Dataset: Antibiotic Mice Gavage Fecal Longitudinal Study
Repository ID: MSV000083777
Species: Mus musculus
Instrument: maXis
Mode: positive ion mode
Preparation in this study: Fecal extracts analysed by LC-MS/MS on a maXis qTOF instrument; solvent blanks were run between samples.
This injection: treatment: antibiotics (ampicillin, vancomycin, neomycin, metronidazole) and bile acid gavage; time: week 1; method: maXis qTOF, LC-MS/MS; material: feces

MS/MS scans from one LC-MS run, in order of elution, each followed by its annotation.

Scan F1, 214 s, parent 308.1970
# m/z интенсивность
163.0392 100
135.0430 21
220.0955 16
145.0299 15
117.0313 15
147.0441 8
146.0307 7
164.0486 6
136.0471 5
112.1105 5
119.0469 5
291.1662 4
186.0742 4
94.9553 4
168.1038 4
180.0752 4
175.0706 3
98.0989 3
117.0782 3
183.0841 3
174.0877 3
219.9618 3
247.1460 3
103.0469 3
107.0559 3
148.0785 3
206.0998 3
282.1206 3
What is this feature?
C16H26N3O3+; most likely C16H25N3O3 as [M+H]+. No structure assigned. Estimated probability 0.95.
Peaks: 147.0441 = C9H7O2+; 163.0392 = C9H7O3+; 220.0955 = C12H14NO3+ (C4H12N2 lost)
Chance of each structure for C16H25N3O3 [M+H]+: N-caffeoylspermidine, NCCCCNCCCNC(=O)C=Cc1ccc(O)c(O)c1 33%; NCCCNCCCCNC(=O)C=Cc1ccc(O)c(O)c1 (in silico) 14%; not listed 53%

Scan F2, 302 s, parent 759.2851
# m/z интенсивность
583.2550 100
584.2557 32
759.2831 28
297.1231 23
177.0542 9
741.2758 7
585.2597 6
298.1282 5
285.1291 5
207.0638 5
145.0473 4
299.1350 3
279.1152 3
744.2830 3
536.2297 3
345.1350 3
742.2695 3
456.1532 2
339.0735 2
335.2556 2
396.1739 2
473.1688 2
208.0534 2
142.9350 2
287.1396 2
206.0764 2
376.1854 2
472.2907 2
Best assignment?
C39H43N4O12+; most likely C39H42N4O12 as [M+H]+. No structure assigned. Likely class: Tetrapyrroles and derivatives. Estimated probability 0.92.
Peaks: 177.0542 = C10H9O3+; 297.1231 = C17H17N2O3+; 583.2550 = C33H35N4O6+; 741.2758 = C39H41N4O11+ (H2O lost); 759.2831 = precursor

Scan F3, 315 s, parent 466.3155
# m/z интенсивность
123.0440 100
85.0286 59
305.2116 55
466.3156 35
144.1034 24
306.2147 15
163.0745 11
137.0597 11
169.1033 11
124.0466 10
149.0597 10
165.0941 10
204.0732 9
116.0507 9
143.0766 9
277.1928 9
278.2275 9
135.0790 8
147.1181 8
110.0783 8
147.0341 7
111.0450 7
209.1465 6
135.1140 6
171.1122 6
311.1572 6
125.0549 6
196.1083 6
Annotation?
Ion formula C26H44NO6+; adduct and structure open. Estimated probability 0.94.
Peaks: 85.0286 = C4H5O2+; 111.0450 = C6H7O2+; 123.0440 = C7H7O2+; 137.0597 = C8H9O2+; 149.0597 = C9H9O2+; 163.0745 = C10H11O2+; 305.2116 = C19H29O3+; 466.3156 = precursor

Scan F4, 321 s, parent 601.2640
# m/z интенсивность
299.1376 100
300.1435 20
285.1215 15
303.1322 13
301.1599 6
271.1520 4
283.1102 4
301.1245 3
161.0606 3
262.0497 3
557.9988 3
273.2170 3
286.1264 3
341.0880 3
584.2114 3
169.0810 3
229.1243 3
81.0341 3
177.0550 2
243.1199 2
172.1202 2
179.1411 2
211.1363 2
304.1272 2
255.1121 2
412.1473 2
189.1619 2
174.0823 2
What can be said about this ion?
Ion formula C33H37N4O7+; adduct and structure open. Likely class: Tetrapyrroles and derivatives. Estimated probability 0.95.
Peaks: 299.1376 = C17H19N2O3+; 301.1599 = C22H21O+; 303.1322 = C16H19N2O4+

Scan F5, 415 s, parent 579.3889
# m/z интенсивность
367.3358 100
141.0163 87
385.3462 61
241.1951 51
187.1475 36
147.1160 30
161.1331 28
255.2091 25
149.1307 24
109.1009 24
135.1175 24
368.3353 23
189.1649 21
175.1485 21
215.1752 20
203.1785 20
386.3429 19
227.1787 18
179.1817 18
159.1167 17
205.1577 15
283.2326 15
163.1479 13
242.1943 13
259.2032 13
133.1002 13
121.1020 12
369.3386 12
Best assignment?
Ion formula C33H55O8+; adduct and structure open. Likely class: Steroids and steroid derivatives. Estimated probability 0.99.
Peaks: 109.1009 = C8H13+; 121.1020 = C9H13+; 133.1002 = C10H13+; 135.1175 = C10H15+; 147.1160 = C11H15+; 159.1167 = C12H15+; 161.1331 = C12H17+; 163.1479 = C12H19+; 175.1485 = C13H19+; 187.1475 = C14H19+; 189.1649 = C14H21+; 203.1785 = C15H23+; 205.1577 = C14H21O+; 227.1787 = C17H23+; 241.1951 = C18H25+; 255.2091 = C19H27+; 367.3358 = C27H43+; 385.3462 = C27H45O+

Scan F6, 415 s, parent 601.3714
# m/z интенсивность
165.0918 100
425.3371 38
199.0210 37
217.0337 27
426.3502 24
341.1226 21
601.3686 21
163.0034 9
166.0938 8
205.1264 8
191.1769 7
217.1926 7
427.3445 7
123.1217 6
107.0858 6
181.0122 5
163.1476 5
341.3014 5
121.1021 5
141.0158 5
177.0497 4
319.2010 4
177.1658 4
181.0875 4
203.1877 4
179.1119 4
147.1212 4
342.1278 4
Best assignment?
Ion formula C33H54NaO8+; adduct and structure open. Likely class: Steroids and steroid derivatives. This ion alone may not settle the call. Estimated probability 0.97.
Peaks: 107.0858 = C8H11+; 121.1021 = C9H13+; 141.0158 = C4H6NaO4+; 163.1476 = C12H19+; 165.0918 = C10H13O2+; 181.0122 = C8H5O5+; 199.0210 = C6H8NaO6+; 217.0337 = C8H9O7+; 425.3371 = C27H46NaO2+; 426.3502 = C29H46O2+•; 601.3686 = precursor

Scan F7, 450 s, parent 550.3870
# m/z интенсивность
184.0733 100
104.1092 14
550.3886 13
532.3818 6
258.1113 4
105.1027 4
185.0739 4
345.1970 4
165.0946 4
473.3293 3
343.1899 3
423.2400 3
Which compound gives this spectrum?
Lipid LPC 20:1 (C28H56NO7P, [M+H]+); chains and positions are not fixed. Estimated probability 0.98.
Peaks: 184.0733 = C5H15NO4P+; 550.3886 = precursor
